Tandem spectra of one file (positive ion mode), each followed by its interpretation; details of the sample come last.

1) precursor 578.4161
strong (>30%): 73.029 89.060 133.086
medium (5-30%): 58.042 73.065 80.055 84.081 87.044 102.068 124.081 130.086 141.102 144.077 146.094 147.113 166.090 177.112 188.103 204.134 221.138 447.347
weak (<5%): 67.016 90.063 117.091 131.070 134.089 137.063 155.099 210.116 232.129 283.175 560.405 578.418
Ion C32H56N3O6+, likely [M+H]+ of C32H55N3O6; structure open. Class: Steroids and steroid derivatives. RT = 275 s.
Peaks: 73.029: C3H5O2+; 73.065: C4H9O+; 84.081: C5H10N+; 87.044: C4H7O2+; 117.091: C6H13O2+; 130.086: C6H12NO2+; 141.102: C7H13N2O+; 144.077: C5H10N3O2+; 147.113: C6H15N2O2+; 188.103: C7H14N3O3+; 204.134: C8H18N3O3+; 447.347: C28H47O4+; 578.418: precursor

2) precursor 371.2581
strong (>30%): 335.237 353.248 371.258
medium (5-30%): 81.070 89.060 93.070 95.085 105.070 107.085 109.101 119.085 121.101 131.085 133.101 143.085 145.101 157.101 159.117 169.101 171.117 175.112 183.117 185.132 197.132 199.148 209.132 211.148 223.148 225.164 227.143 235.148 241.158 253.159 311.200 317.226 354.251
Ion formula C24H35O3+; adduct and structure open. RT = 276 s.
Peaks: 81.070: C6H9+; 93.070: C7H9+; 95.085: C7H11+; 105.070: C8H9+; 107.085: C8H11+; 109.101: C8H13+; 119.085: C9H11+; 121.101: C9H13+; 131.085: C10H11+; 143.085: C11H11+; 145.101: C11H13+; 157.101: C12H13+; 159.117: C12H15+; 169.101: C13H13+; 171.117: C13H15+; 175.112: C12H15O+; 183.117: C14H15+; 185.132: C14H17+; 197.132: C15H17+; 199.148: C15H19+; 209.132: C16H17+; 211.148: C16H19+; 223.148: C17H19+; 225.164: C17H21+; 227.143: C16H19O+; 241.158: C17H21O+; 253.159: C18H21O+; 311.200: C21H27O2+ (C3H8O lost); 317.226: C24H29+ (3 H2O lost); 335.237: C24H31O+ (2 H2O lost); 353.248: C24H33O2+ (H2O lost); 371.258: precursor

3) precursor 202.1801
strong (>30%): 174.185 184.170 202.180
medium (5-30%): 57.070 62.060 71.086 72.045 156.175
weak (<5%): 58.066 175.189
Ion C11H24NO2+, likely [M+H]+ of C11H23NO2; structure open. RT = 275 s.
Peaks: 57.070: C4H9+; 62.060: C2H8NO+; 71.086: C5H11+; 72.045: C3H6NO+; 156.175: C10H22N+ (CH2O2 lost); 174.185: C10H24NO+ (CO lost); 184.170: C11H22NO+ (H2O lost); 202.180: precursor
Ranked candidates for C11H23NO2 [M+H]+: CCCCCCCCN(C=O)CCO (in silico), p=19%; something else, p=81%

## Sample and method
Organism: Homo sapiens
Acquired on: Q Exactive
Study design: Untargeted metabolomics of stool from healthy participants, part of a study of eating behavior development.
Clinical group: healthy
Material: stool
Extract: ethanol-water (9:1)
Method: C18 RP-UHPLC, Q Exactive, positive mode
Study: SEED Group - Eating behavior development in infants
